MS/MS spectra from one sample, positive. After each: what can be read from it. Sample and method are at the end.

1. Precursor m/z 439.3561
DOMINANT (above 50% of base peak): m/z 137.1334 [C10H17+]
MAJOR (15-50%): m/z 95.0867 [C7H11+] 109.1024 123.1177 [C9H15+] 185.1353 201.1620 213.1638 [C16H21+] 215.1774
MINOR (4-15%): m/z 107.0880 108.0910 133.1029 135.1186 143.0846 145.0990 149.1347 157.1026 161.1364 165.0931 171.1174 [C13H15+] 173.1332 [C13H17+] 175.1478 [C13H19+] 179.1746 186.1380 187.1476 [C14H19+] 199.1440 205.1226 [C13H17O2+] 205.1987 214.1716 216.1844 217.1965 [C16H25+] 229.1882 241.1910 243.2108 [C18H27+] 259.1670 393.3441 439.3574 [C30H47O2+ (precursor)]
Identity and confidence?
Composition C30H47O2+; not identified further. RT 7.1 min.
Possible structures for C30H48O3 [M+H-H2O]+ (probability): Betulinic Acid, C=C(C)C1CCC2(C(=O)O)CCC3(C)C(CCC4C5(C)CCC(O)C(C)(C)C5CCC43C)C12 0.10; none of these 0.90

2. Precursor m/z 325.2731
DOMINANT (above 50% of base peak): m/z 107.0872 109.1027 121.1012 [C9H13+] 123.1173 [C9H15+] 135.1185 149.1332 [C11H17+]
MAJOR (15-50%): m/z 95.0866 [C7H11+] 105.0718 150.1341 163.1489 [C12H19+] 177.1663 191.1787 [C14H23+] 205.1932 261.2593 [C19H33+ (CH2O2 + H2O lost)]
MINOR (4-15%): m/z 96.0920 97.1003 99.0824 108.0885 110.1067 119.0884 125.0976 133.1068 135.0809 [C9H11O+] 136.1245 137.1351 138.1377 139.1128 [C9H15O+] 145.1040 147.1169 [C11H15+] 151.1128 [C10H15O+] 161.1282 167.1080 179.1814 189.1631 262.2526 289.2506
Which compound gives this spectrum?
Ion C20H37O3+, likely [M+H]+ of C20H36O3; structure open. RT 6.0 min.

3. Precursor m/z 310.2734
DOMINANT (above 50% of base peak): m/z 264.2688 [C18H34N+ (CH2O2 lost)]
MAJOR (15-50%): m/z 138.1286 [C9H16N+] 310.2729 [C19H36NO2+ (precursor)]
MINOR (4-15%): m/z 135.1178 [C10H15+] 139.1302 210.2215 [C14H28N+] 250.2553 251.2530 265.2738 292.2600
Annotation?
Composition C19H36NO2+; not identified further. RT 5.0 min.

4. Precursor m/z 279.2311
DOMINANT (above 50% of base peak): m/z 95.0864 [C7H11+] 107.0868 119.0864 [C9H11+] 133.1008 [C10H13+] 135.1176 [C10H15+] 147.1172 [C11H15+]
MAJOR (15-50%): m/z 95.0503 97.0675 105.0728 109.1025 111.0782 111.1167 [C8H15+] 121.1017 [C9H13+] 123.0810 [C8H11O+] 123.1178 [C9H15+] 137.0962 [C9H13O+] 145.1009 [C11H13+] 149.1327 [C11H17+] 151.1460 159.1166 161.1306 175.1489 [C13H19+] 179.1417 193.1596 [C13H21O+ (C5H10O lost)] 219.2127
MINOR (4-15%): m/z 96.0901 109.0681 135.0813 [C9H11O+] 149.0338 173.1309 177.1650 [C13H21+] 181.1622 189.1672 245.2222 263.2420 279.2298 [C18H31O2+ (precursor)]
Best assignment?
Composition C18H31O2+; not identified further. RT 6.5 min.

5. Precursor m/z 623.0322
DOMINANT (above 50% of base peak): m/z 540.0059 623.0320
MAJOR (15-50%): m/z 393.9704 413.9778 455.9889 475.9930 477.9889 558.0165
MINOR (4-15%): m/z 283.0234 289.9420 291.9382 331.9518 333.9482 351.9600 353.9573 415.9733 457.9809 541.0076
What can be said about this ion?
No confident match or formula. RT 5.5 min.

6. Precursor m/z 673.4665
DOMINANT (above 50% of base peak): m/z 291.2313 [C19H31O2+] 301.2157 [C20H29O2+]
MAJOR (15-50%): m/z 273.2206 [C19H29O+] 292.2342 319.2263 [C20H31O3+] 337.2371 [C20H33O4+]
MINOR (4-15%): m/z 121.1027 135.1178 [C10H15+] 139.1122 [C9H15O+] 147.1156 149.1329 [C11H17+] 157.1228 [C9H17O2+] 161.1324 [C12H17+] 165.1273 [C11H17O+] 191.1066 [C12H15O2+] 195.1352 209.1539 [C13H21O2+] 221.1531 [C14H21O2+] 245.2260 [C18H29+] 255.2129 274.2256 283.2051 [C20H27O+] 302.2198 303.2258 320.2303 338.2394
Annotation?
Composition C40H65O8+; not identified further. RT 5.5 min.

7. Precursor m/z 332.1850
DOMINANT (above 50% of base peak): m/z 187.0752 [C12H11O2+] 315.1579 [C19H23O4+ (NH3 lost)]
MAJOR (15-50%): m/z 188.0808 199.0777 213.0916 [C14H13O2+]
MINOR (4-15%): m/z 122.1069 131.9718 145.0691 159.0778 161.0553 173.0652 177.1645 [C13H21+] 185.0992 186.0466 198.0961 201.0898 203.0808 203.1072 [C13H15O2+] 207.0887 212.1576 214.0949 225.1186 227.1442 [C16H19O+] 229.1950 [C17H25+] 251.1425 [C18H19O+ (CH7NO3 lost)] 253.1953 267.1667 269.1454 270.1462 271.1971 273.1551 285.1826 287.1130 313.1726 316.1617 317.1458
Best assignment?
Composition C19H26NO4+; not identified further. RT 4.7 min.

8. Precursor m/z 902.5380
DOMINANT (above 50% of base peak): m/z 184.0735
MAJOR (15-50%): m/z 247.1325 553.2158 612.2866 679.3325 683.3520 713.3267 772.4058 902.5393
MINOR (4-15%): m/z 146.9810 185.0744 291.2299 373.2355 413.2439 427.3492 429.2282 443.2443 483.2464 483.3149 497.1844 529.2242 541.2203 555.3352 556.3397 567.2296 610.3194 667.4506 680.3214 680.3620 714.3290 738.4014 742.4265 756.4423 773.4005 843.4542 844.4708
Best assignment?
No confident match or formula. RT 6.6 min.

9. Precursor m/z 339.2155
DOMINANT (above 50% of base peak): m/z 229.1958 [C17H25+] 257.1895 [C18H25O+ (CH6O4 lost)]
MAJOR (15-50%): m/z 121.1015 [C9H13+] 133.1043 145.1023 [C11H13+] 147.1199 163.1130 [C11H15O+] 173.1328 [C13H17+] 258.1941 275.2021 [C18H27O2+ (CH2O2 + H2O lost)]
MINOR (4-15%): m/z 95.0875 105.0715 107.0868 109.1035 119.0861 [C9H11+] 122.1081 123.1199 139.0745 139.1130 [C9H15O+] 149.1302 151.1132 157.1001 159.1175 [C12H15+] 161.1329 [C12H17+] 174.1339 179.1055 180.1118 191.1076 [C12H15O2+] 193.1236 [C12H17O2+] 199.1502 213.1627 229.1623 230.1990 239.1802 [C18H23+] 276.2024 285.1807
What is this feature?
Ion C19H31O5+, likely [M+H]+ of C19H30O5; structure open. RT 4.6 min.

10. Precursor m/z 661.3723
DOMINANT (above 50% of base peak): m/z 313.1794 [C20H25O3+] 331.1894 [C20H27O4+]
MAJOR (15-50%): m/z 203.1066 [C13H15O2+] 332.1929
MINOR (4-15%): m/z 185.0949 267.1751 [C19H23O+] 285.1470 314.1834
Annotation?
Composition C40H53O8+; not identified further. RT 4.6 min.

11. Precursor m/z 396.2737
DOMINANT (above 50% of base peak): m/z 149.1337 [C11H17+] 257.2281 [C19H29+] 275.2370 [C19H31O+]
MAJOR (15-50%): m/z 95.0874 107.0865 [C8H11+] 109.1016 [C8H13+] 119.0861 [C9H11+] 121.1023 [C9H13+] 123.1184 133.1033 135.1177 [C10H15+] 147.1164 [C11H15+] 161.1336 [C12H17+] 163.1485 [C12H19+] 173.1332 [C13H17+] 175.1466 177.1653 187.1479 [C14H19+] 193.1217 [C12H17O2+] 258.2303 285.2224 [C20H29O+]
MINOR (4-15%): m/z 105.0718 145.1042 148.1189 150.1374 159.1170 [C12H15+] 162.1387 177.1273 [C12H17O+] 179.1429 [C12H19O+] 201.1658 203.1462 207.1406 267.2096 276.2426 303.2316 [C20H31O2+ (C2H7NO3 lost)] 350.2699 [C21H36NO3+ (CH2O2 lost)]
Which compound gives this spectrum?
Composition C22H38NO5+; not identified further. RT 5.1 min.

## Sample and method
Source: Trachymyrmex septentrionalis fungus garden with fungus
MS platform: maXis
Method: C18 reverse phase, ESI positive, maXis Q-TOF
Strain: JKS1884
Material: fungus garden
Extract: dichloromethane-methanol 2:1
Dataset: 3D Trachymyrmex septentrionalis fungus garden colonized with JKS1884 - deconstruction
